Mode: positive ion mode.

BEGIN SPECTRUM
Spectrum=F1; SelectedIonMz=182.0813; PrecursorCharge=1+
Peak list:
pico 91.0547 intens. 12 <C7H7+ loss of C2H5NO3>
pico 95.0496 intens. 5 <C6H7O+ loss of C3H5NO2>
pico 119.0494 intens. 27 <C8H7O+ loss of CH5NO2>
pico 123.0443 intens. 39 <C7H7O2+ loss of C2H5NO>
pico 136.0758 intens. 100 <C8H10NO+ loss of CH2O2>
pico 147.0441 intens. 21 <C9H7O2+ loss of H2O + NH3>
pico 165.0547 intens. 39 <C9H9O3+ loss of NH3>
pico 182.0811 intens. 4 <C9H12NO3+ (precursor)>
END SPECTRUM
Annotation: C9H11NO3, seen as [M+H]+. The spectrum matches Tyrosine, NC(Cc1ccc(O)cc1)C(=O)O (MSI level 2). RT = 46 s

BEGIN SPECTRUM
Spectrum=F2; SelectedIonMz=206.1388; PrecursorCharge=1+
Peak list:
pico 76.0764 intens. 100 <C3H10NO+>
pico 84.0451 intens. 3 <C4H6NO+>
pico 85.0653 intens. 5 <C5H9O+>
pico 95.0497 intens. 5 <C6H7O+>
pico 102.0555 intens. 27 <C4H8NO2+ (*C(=O)NCCCO)>
pico 103.0758 intens. 7 <C5H11O2+ (*C(O)C(C)(C)CO)>
pico 106.0047 intens. 5
pico 146.0603 intens. 2
pico 152.1074 intens. 2 <C9H14NO+ loss of 3 H2O>
pico 160.0761 intens. 2
pico 170.1175 intens. 18 <C9H16NO2+ loss of 2 H2O>
pico 188.0472 intens. 7
pico 188.1283 intens. 38 <C9H18NO3+ loss of H2O>
pico 206.1390 intens. 71 <C9H20NO4+ (precursor)>
END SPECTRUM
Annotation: [M+H]+ of Dexpanthenol (C9H19NO4); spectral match. CC(C)(CO)C(O)C(=O)NCCCO. RT = 103 s

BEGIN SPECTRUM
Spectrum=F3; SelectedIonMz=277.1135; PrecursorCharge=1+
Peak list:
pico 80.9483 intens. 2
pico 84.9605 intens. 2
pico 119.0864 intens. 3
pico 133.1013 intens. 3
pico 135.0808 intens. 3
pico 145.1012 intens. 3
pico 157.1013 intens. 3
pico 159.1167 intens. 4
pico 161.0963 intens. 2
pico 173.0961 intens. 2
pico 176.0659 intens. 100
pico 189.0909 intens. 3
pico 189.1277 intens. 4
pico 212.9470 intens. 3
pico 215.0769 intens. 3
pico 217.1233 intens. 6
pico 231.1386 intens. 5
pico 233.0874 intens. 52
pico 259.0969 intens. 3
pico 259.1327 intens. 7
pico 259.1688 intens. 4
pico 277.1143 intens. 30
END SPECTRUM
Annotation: Not annotated. RT = 113 s

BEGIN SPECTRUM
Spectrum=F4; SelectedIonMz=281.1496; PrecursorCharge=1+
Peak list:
pico 91.0547 intens. 5 <C7H7+>
pico 119.0495 intens. 7 <C8H7O+>
pico 122.0715 intens. 3
pico 123.0794 intens. 10
pico 136.0758 intens. 100 <C8H10NO+>
pico 165.0548 intens. 11 <C9H9O3+>
pico 182.0813 intens. 21 <C9H12NO3+ loss of C5H9NO>
pico 235.1459 intens. 3
pico 249.0740 intens. 3
pico 281.1498 intens. 8 <C14H21N2O4+ (precursor)>
END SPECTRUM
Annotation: Ion C14H21N2O4+, likely [M+H]+ of C14H20N2O4; structure open. Estimated probability 0.98. RT = 116 s.
Candidates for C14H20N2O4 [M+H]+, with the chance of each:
2-(5-aminopentanoylamino)-3-(4-hydroxyphenyl)propanoic acid, NCCCCC(=O)NC(Cc1ccc(O)cc1)C(=O)O 0.07
Val-Tyr, CC(C)C(N)C(=O)NC(Cc1ccc(O)cc1)C(=O)O 0.06
not listed 0.87

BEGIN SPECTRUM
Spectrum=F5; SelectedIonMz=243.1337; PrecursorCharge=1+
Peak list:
pico 78.9880 intens. 3
pico 84.0450 intens. 63 <C4H6NO+>
pico 86.0971 intens. 100 <C5H12N+>
pico 116.9951 intens. 3
pico 121.1009 intens. 4
pico 123.0811 intens. 3
pico 124.9523 intens. 7
pico 127.0503 intens. 5 <C5H7N2O2+>
pico 129.0660 intens. 10 <C5H9N2O2+>
pico 132.1021 intens. 55 <C6H14NO2+>
pico 137.0968 intens. 4
pico 141.0659 intens. 9 <C6H9N2O2+>
pico 147.1175 intens. 4
pico 161.1319 intens. 4
pico 169.1014 intens. 3
pico 173.0960 intens. 4
pico 183.1156 intens. 5
pico 185.0962 intens. 3
pico 187.1107 intens. 4
pico 197.1288 intens. 64 <C10H17N2O2+ loss of CH2O2>
pico 215.1435 intens. 4
pico 225.1270 intens. 9
END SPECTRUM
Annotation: The ion is C11H19N2O4+. Likely class: Carboxylic acids and derivatives. Estimated probability 1.00. RT = 119 s

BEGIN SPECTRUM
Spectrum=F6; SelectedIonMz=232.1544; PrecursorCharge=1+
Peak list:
pico 85.0290 intens. 76 <C4H5O2+>
pico 86.0970 intens. 100 <C5H12N+>
pico 87.1003 intens. 75
pico 144.1017 intens. 2
pico 173.0810 intens. 13 <C8H13O4+ loss of C3H9N>
pico 186.1683 intens. 2
pico 232.1544 intens. 26 <C11H22NO4+ (precursor)>
END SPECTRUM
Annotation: CAR 4:0, C11H21NO4, [M+H]+; acylcarnitine by its class-specific fragments. RT = 123 s

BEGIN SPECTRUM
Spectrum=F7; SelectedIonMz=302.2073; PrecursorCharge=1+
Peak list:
pico 84.0814 intens. 2
pico 86.0971 intens. 100 <C5H12N+>
pico 116.0708 intens. 2
pico 126.0915 intens. 4 <C7H12NO+>
pico 155.0427 intens. 4
pico 185.1650 intens. 65 <C10H21N2O+>
pico 189.1235 intens. 11 <C8H17N2O3+>
pico 198.1125 intens. 7 <C10H16NO3+>
pico 199.1806 intens. 12 <C11H23N2O+>
pico 203.1392 intens. 3
pico 213.1599 intens. 19 <C11H21N2O2+ loss of C3H7NO2>
pico 227.1755 intens. 3
pico 243.1345 intens. 3
pico 302.2083 intens. 4 <C14H28N3O4+ (precursor)>
END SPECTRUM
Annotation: Ion C14H28N3O4+, likely [M+H]+ of C14H27N3O4; structure open. Estimated probability 0.99. RT = 142 s

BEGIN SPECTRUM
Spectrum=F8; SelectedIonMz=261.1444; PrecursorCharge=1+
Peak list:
pico 84.0450 intens. 40 <C4H6NO+>
pico 86.0970 intens. 100 <C5H12N+>
pico 102.0552 intens. 2 <C4H8NO2+>
pico 104.0533 intens. 5
pico 130.0502 intens. 17 <C5H8NO3+>
pico 132.1021 intens. 65 <C6H14NO2+>
pico 133.0321 intens. 5
pico 150.0584 intens. 9
pico 167.0815 intens. 13
pico 170.1176 intens. 4 <C9H16NO2+ loss of C2H5NO3>
pico 187.0903 intens. 4
pico 198.1126 intens. 20 <C10H16NO3+ loss of CH5NO2>
pico 213.0871 intens. 7
pico 243.1365 intens. 3
pico 244.1182 intens. 16 <C11H18NO5+ loss of NH3>
pico 261.1464 intens. 15 <C11H21N2O5+ (precursor)>
END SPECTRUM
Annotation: gamma-Glutamylleucine, C11H20N2O5, [M+H]+, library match (level 2). SMILES CC(C)CC(NC(=O)CCC(N)C(=O)O)C(=O)O No standard was run, so an isomer is possible. RT = 148 s

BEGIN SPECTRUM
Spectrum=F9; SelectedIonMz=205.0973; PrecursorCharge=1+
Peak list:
pico 93.0706 intens. 2
pico 107.0862 intens. 2
pico 118.0656 intens. 9 <C8H8N+ loss of C3H5NO2>
pico 121.0648 intens. 3
pico 132.0807 intens. 5 <C9H10N+ loss of C2H3NO2>
pico 135.0809 intens. 2
pico 144.0811 intens. 12 <C10H10N+ loss of CH3NO2>
pico 145.1015 intens. 4
pico 146.0602 intens. 80 <C9H8NO+ loss of C2H5NO>
pico 159.0807 intens. 2
pico 159.0922 intens. 7 <C10H11N2+ loss of CH2O2>
pico 159.1171 intens. 5
pico 163.1118 intens. 2
pico 170.0603 intens. 5 <C11H8NO+ loss of H2O + NH3>
pico 187.1114 intens. 5
pico 188.0708 intens. 100 <C11H10NO2+ loss of NH3>
pico 205.0990 intens. 5 <C11H13N2O2+ (precursor)>
END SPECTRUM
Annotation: Tryptophan, C11H12N2O2, [M+H]+, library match (level 2). SMILES NC(Cc1c[nH]c2ccccc12)C(=O)O The spectrum does not separate it from O=C(O)CNCc1c[nH]c2ccccc12. RT = 157 s

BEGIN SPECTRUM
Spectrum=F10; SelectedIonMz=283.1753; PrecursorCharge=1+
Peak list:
pico 80.9488 intens. 2
pico 87.0449 intens. 2 <C4H7O2+>
pico 89.0603 intens. 100 <C4H9O2+ (*CCOCCO)>
pico 133.0861 intens. 47 <C6H13O3+ (*CCOCCOCCO)>
pico 177.1125 intens. 7 <C8H17O4+ (*CCOCCOCCOCCO)>
pico 177.1266 intens. 2
pico 239.1489 intens. 2 <C10H23O6+ loss of C2H4O>
pico 247.1331 intens. 2
pico 265.1432 intens. 2
END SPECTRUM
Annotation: Hexaethylene glycol, C12H26O7, [M+H]+, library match (level 2). SMILES OCCOCCOCCOCCOCCOCCO. RT = 169 s

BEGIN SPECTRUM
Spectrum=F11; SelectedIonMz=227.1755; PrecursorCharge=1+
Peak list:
pico 83.0861 intens. 4
pico 86.0970 intens. 18 <C5H12N+>
pico 90.9772 intens. 27
pico 100.1126 intens. 100 <C6H14N+>
pico 109.1016 intens. 2
pico 123.0806 intens. 3
pico 125.0967 intens. 6 <C8H13O+>
pico 167.0704 intens. 2
pico 209.1654 intens. 30 <C12H21N2O+ loss of H2O>
pico 227.1756 intens. 42 <C12H23N2O2+ (precursor)>
END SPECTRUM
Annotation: The ion is C12H23N2O2+. Estimated probability 1.00. RT = 173 s

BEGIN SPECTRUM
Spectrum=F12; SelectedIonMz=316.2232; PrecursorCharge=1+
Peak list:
pico 86.0970 intens. 100 <C5H12N+>
pico 116.0710 intens. 15 <C5H10NO2+>
pico 173.1286 intens. 10 <C8H17N2O2+>
pico 199.1806 intens. 39 <C11H23N2O+>
pico 203.1392 intens. 12 <C9H19N2O3+>
pico 227.1754 intens. 14 <C12H23N2O2+ loss of C3H7NO2>
END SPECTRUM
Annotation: Ion C15H30N3O4+, likely [M+H]+ of C15H29N3O4; structure open. Estimated probability 0.99. RT = 175 s

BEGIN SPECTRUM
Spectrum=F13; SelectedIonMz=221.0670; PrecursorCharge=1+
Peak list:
pico 90.9772 intens. 14
pico 105.0451 intens. 9 <C6H5N2+>
pico 132.0558 intens. 20 <C7H6N3+ loss of C2H3NO3>
pico 158.0349 intens. 2
pico 160.0507 intens. 55 <C8H6N3O+ loss of CH3NO2>
pico 165.0409 intens. 11 <C6H5N4O2+ (*c1cnc2[nH]c(=O)[nH]c(=O)c2n1)>
pico 166.0251 intens. 3 <C6H4N3O3+ loss of C3H5N>
pico 179.0560 intens. 2 <C7H7N4O2+ loss of C2H2O>
pico 185.0461 intens. 5 <C9H5N4O+ loss of 2 H2O>
pico 186.0300 intens. 30
pico 203.0565 intens. 96 <C9H7N4O2+ loss of H2O>
pico 221.0669 intens. 100 <C9H9N4O3+ (precursor)>
END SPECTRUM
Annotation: Level 2: 6-propionylpteridine-2,4(1H,3H)-dione | C9H8N4O3 | [M+H]+ | O=c1[nH]c(=O)c2nc(C(=O)CC)cnc2[nH]1. RT = 189 s

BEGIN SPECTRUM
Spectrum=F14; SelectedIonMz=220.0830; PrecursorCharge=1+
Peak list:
pico 80.0501 intens. 1
pico 92.0500 intens. 1
pico 105.0451 intens. 1 <C6H5N2+>
pico 130.0402 intens. 1 <C7H4N3+ loss of C2H6N2O2>
pico 132.0556 intens. 1 <C7H6N3+ loss of C2H4N2O2>
pico 134.0715 intens. 1 <C7H8N3+ loss of C2H2N2O2>
pico 150.0661 intens. 1 <C7H8N3O+ loss of C2H2N2O>
pico 157.0511 intens. 1 <C8H5N4+ loss of CH5NO2>
pico 159.0665 intens. 5 <C8H7N4+ loss of CH3NO2>
pico 160.0509 intens. 2 <C8H6N3O+ loss of CH4N2O>
pico 164.0567 intens. 3 <C6H6N5O+ (*c1cnc2[nH]c(N)nc(=O)c2n1)>
pico 165.0645 intens. 1
pico 165.0773 intens. 1 <C7H9N4O+ loss of C2HNO>
pico 175.0616 intens. 6 <C8H7N4O+ loss of CH3NO>
pico 177.0774 intens. 5 <C8H9N4O+ loss of HNCO>
pico 178.0728 intens. 3 <C7H8N5O+ loss of C2H2O>
pico 185.0460 intens. 9 <C9H5N4O+ loss of H2O + NH3>
pico 192.0881 intens. 12 <C8H10N5O+ loss of CO>
pico 193.0725 intens. 2 <C8H9N4O2+ loss of HCN>
pico 202.0724 intens. 18 <C9H8N5O+ loss of H2O>
pico 203.0562 intens. 1 <C9H7N4O2+ loss of NH3>
pico 220.0830 intens. 100 <C9H10N5O2+ (precursor)>
END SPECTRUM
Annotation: [M+H]+ of C9H9N5O2; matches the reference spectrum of CCC(=O)c1cnc2[nH]c(N)nc(=O)c2n1. RT = 190 s

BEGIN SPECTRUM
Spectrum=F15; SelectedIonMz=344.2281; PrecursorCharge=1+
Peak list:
pico 86.0971 intens. 2
pico 87.0446 intens. 3
pico 89.0603 intens. 100 <C4H9O2+ (*CCOCCO)>
pico 116.0711 intens. 2
pico 133.0861 intens. 67 <C6H13O3+ (*CCOCCOCCO)>
pico 177.1124 intens. 14 <C8H17O4+ (*CCOCCOCCOCCO)>
pico 239.1494 intens. 3
pico 283.1756 intens. 3
pico 327.2015 intens. 32 <C14H31O8+ loss of NH3>
END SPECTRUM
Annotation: Best structure, with high confidence: heptaethylene glycol, OCCOCCOCCOCCOCCOCCOCCO (C14H30O8, [M+NH4]+). Likely class: Organooxygen compounds. Estimated probability 0.96. RT = 191 s.
Candidates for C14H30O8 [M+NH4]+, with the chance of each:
heptaethylene glycol, OCCOCCOCCOCCOCCOCCOCCO 0.96
not listed 0.04

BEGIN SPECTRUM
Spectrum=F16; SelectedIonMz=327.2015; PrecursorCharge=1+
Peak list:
pico 86.0970 intens. 4
pico 89.0603 intens. 100 <C4H9O2+ (*CCOCCO)>
pico 111.0444 intens. 3
pico 133.0861 intens. 62 <C6H13O3+ (*CCOCCOCCO)>
pico 156.9951 intens. 2
pico 177.1124 intens. 11 <C8H17O4+ (*CCOCCOCCOCCO)>
pico 183.1500 intens. 3
pico 184.1531 intens. 7
pico 201.9932 intens. 2
pico 240.1208 intens. 13
pico 261.2746 intens. 3
pico 262.9298 intens. 3
pico 282.1436 intens. 4
pico 309.1689 intens. 3
END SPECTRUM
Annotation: Best structure, with high confidence: heptaethylene glycol, OCCOCCOCCOCCOCCOCCOCCO (C14H30O8, [M+H]+). Likely class: Organooxygen compounds. Estimated probability 0.95. RT = 192 s.
Candidates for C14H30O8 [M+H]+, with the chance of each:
heptaethylene glycol, OCCOCCOCCOCCOCCOCCOCCO 0.95
not listed 0.05

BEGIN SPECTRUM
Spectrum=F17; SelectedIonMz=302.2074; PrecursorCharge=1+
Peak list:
pico 86.0970 intens. 37 <C5H12N+>
pico 132.1021 intens. 34 <C6H14NO2+>
pico 143.1180 intens. 100 <C7H15N2O+>
pico 157.1337 intens. 22 <C8H17N2O+>
pico 171.1128 intens. 67 <C8H15N2O2+>
pico 185.1283 intens. 7 <C9H17N2O2+>
pico 189.1236 intens. 2
pico 203.1391 intens. 37 <C9H19N2O3+ loss of C5H9NO>
END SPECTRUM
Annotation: Ion C14H28N3O4+, likely [M+H]+ of C14H27N3O4; structure open. Estimated probability 0.99. RT = 206 s.
Candidates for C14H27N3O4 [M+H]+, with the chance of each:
Ala-Val-Leu, CC(C)CC(NC(=O)C(NC(=O)C(C)N)C(C)C)C(=O)O 0.09
Ala-Val-Ile, CCC(C)C(NC(=O)C(NC(=O)C(C)N)C(C)C)C(=O)O 0.06
not listed 0.85

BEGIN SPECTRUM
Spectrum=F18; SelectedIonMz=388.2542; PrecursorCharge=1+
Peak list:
pico 87.0447 intens. 4 <C4H7O2+>
pico 89.0603 intens. 100 <C4H9O2+ (*CCOCCO)>
pico 133.0861 intens. 67 <C6H13O3+ (*CCOCCOCCO)>
pico 177.1123 intens. 18 <C8H17O4+ (*CCOCCOCCOCCO)>
pico 221.1388 intens. 2
pico 283.1761 intens. 3
pico 327.2029 intens. 3
pico 371.2277 intens. 21 <C16H35O9+ loss of NH3>
END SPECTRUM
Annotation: Best structure, with high confidence: Octaethylene glycol, OCCOCCOCCOCCOCCOCCOCCOCCO (C16H34O9, [M+NH4]+). Estimated probability 0.91. RT = 210 s.
Candidates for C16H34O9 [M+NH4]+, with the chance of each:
Octaethylene glycol, OCCOCCOCCOCCOCCOCCOCCOCCO 0.91
not listed 0.09

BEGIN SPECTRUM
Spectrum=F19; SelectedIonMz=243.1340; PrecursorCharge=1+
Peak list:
pico 84.0450 intens. 72 <C4H6NO+>
pico 86.0971 intens. 100 <C5H12N+>
pico 129.0660 intens. 8 <C5H9N2O2+>
pico 132.1021 intens. 68 <C6H14NO2+>
pico 141.0660 intens. 8 <C6H9N2O2+>
pico 197.1286 intens. 63 <C10H17N2O2+ loss of CH2O2>
pico 225.1242 intens. 3
pico 243.1345 intens. 13 <C11H19N2O4+ (precursor)>
END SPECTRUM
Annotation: The ion is C11H19N2O4+. Estimated probability 1.00. RT = 221 s

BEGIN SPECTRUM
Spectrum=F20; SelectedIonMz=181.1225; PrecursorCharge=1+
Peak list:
pico 79.0547 intens. 5 <C6H7+>
pico 81.0703 intens. 4 <C6H9+>
pico 83.0498 intens. 32 <C5H7O+ loss of C6H10O>
pico 91.0546 intens. 4
pico 93.0704 intens. 9 <C7H9+ loss of C4H8O2>
pico 95.0497 intens. 12 <C6H7O+ loss of C5H10O>
pico 97.0653 intens. 19 <C6H9O+ loss of C5H8O>
pico 107.0859 intens. 8 <C8H11+ loss of C3H6O2>
pico 111.9687 intens. 8
pico 121.0647 intens. 5 <C8H9O+ loss of C3H8O>
pico 121.1016 intens. 16 <C9H13+ loss of C2H4O2>
pico 123.0807 intens. 6 <C8H11O+ loss of C3H6O>
pico 123.1167 intens. 6 <C9H15+ loss of C2H2O2>
pico 125.0600 intens. 87 <C7H9O2+ loss of C4H8>
pico 135.0807 intens. 6 <C9H11O+ loss of C2H6O>
pico 135.1171 intens. 7 <C10H15+ loss of CH2O2>
pico 145.1015 intens. 11 <C11H13+ loss of 2 H2O>
pico 146.0634 intens. 15
pico 163.0746 intens. 4
pico 163.1118 intens. 100 <C11H15O+ loss of H2O>
pico 164.0728 intens. 12
pico 181.1219 intens. 43 <C11H17O2+ (precursor)>
END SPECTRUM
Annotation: The ion is C11H17O2+. May be an in-source fragment. Estimated probability 1.00. RT = 247 s

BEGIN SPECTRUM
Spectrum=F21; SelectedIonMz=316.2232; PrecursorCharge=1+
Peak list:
pico 86.0971 intens. 100 <C5H12N+>
pico 132.1021 intens. 10 <C6H14NO2+>
pico 157.1337 intens. 96 <C8H17N2O+>
pico 185.1287 intens. 31 <C9H17N2O2+>
pico 203.1391 intens. 5 <C9H19N2O3+>
pico 245.1861 intens. 4 <C12H25N2O3+ loss of C3H5NO>
END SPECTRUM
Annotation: Ion C15H30N3O4+, likely [M+H]+ of C15H29N3O4; structure open. Estimated probability 0.99. RT = 254 s.
Candidates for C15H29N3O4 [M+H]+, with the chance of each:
Ala-Ile-Ile, CCC(C)C(NC(=O)C(NC(=O)C(C)N)C(C)CC)C(=O)O 0.08
Ala-Ile-Leu, CCC(C)C(NC(=O)C(C)N)C(=O)NC(CC(C)C)C(=O)O 0.06
Ala-Leu-Ile, CCC(C)C(NC(=O)C(CC(C)C)NC(=O)C(C)N)C(=O)O 0.05
Ala-Leu-Leu, CC(C)CC(NC(=O)C(CC(C)C)NC(=O)C(C)N)C(=O)O 0.03
not listed 0.78

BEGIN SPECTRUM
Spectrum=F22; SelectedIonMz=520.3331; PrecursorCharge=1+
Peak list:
pico 86.0970 intens. 4
pico 87.0447 intens. 10 <C4H7O2+>
pico 89.0603 intens. 100 <C4H9O2+ (*CCOCCO)>
pico 131.0706 intens. 2 <C6H11O3+>
pico 133.0862 intens. 67 <C6H13O3+ (*CCOCCOCCO)>
pico 177.1122 intens. 15 <C8H17O4+ (*CCOCCOCCOCCO)>
pico 221.1399 intens. 2
pico 279.1343 intens. 19
pico 283.1757 intens. 2
pico 503.3069 intens. 8 <C22H47O12+ loss of NH3>
END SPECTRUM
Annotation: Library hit: undecaethylene glycol; C22H46O12; [M+NH4]+; OCCOCCOCCOCCOCCOCCOCCOCCOCCOCCOCCO. RT = 254 s

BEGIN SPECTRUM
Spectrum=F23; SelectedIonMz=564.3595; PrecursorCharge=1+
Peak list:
pico 87.0447 intens. 11 <C4H7O2+>
pico 89.0603 intens. 100 <C4H9O2+ (*CCOCCO)>
pico 131.0708 intens. 3 <C6H11O3+>
pico 133.0861 intens. 63 <C6H13O3+ (*CCOCCOCCO)>
pico 177.1122 intens. 15 <C8H17O4+ (*CCOCCOCCOCCO)>
pico 221.1386 intens. 3 <C10H21O5+ (*CCOCCOCCOCCOCCO)>
pico 283.1759 intens. 2
pico 547.3332 intens. 6 <C24H51O13+ loss of NH3>
END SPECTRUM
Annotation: Putatively dodecaethylene glycol (C24H50O13, [M+NH4]+): OCCOCCOCCOCCOCCOCCOCCOCCOCCOCCOCCOCCO. RT = 264 s

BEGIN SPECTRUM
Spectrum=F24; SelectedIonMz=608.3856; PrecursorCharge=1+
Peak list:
pico 87.0446 intens. 13 <C4H7O2+>
pico 89.0603 intens. 100 <C4H9O2+>
pico 117.0914 intens. 2 <C6H13O2+>
pico 131.0707 intens. 6
pico 133.0861 intens. 69 <C6H13O3+>
pico 175.0964 intens. 2
pico 177.1124 intens. 16 <C8H17O4+>
pico 221.1389 intens. 3 <C10H21O5+>
pico 591.3574 intens. 5
END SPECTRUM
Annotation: Level 3: C26H54O14 | [M+NH4]+ | HO-PEG13-OH or isomer | OCCOCCOCCOCCOCCOCCOCCOCCOCCOCCOCCOCCOCCO. RT = 275 s

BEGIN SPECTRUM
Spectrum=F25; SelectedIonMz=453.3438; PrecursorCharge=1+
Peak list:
pico 86.0971 intens. 8 <C5H12N+>
pico 100.1126 intens. 24 <C6H14N+>
pico 111.0443 intens. 3 <C6H7O2+>
pico 120.0811 intens. 3 <C8H10N+>
pico 127.0867 intens. 3 <C6H11N2O+>
pico 128.0708 intens. 3 <C6H10NO2+>
pico 139.0862 intens. 2 <C7H11N2O+>
pico 167.7906 intens. 2
pico 182.1543 intens. 8 <C11H20NO+>
pico 209.1648 intens. 28 <C12H21N2O+>
pico 210.1490 intens. 21 <C12H20NO2+>
pico 226.1912 intens. 11 <C12H24N3O+>
pico 228.1595 intens. 2 <C12H22NO3+>
pico 241.1160 intens. 2
pico 252.1265 intens. 1
pico 314.3252 intens. 1
pico 314.3593 intens. 3
pico 326.2797 intens. 4
pico 336.2291 intens. 8 <C18H30N3O3+>
pico 340.1838 intens. 7
pico 435.3337 intens. 31 <C24H43N4O3+ loss of H2O>
pico 453.3430 intens. 100 <C24H45N4O4+ (precursor)>
END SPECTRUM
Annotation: The ion is C24H45N4O4+. Estimated probability 1.00. RT = 281 s

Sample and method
Source given for the study: environmental samples
Mass spectrometer: Q Exactive
Preparation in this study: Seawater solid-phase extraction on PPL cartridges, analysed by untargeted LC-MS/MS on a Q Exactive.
Extract: PPL solid-phase extraction
Material: coastal sea water DOM
Data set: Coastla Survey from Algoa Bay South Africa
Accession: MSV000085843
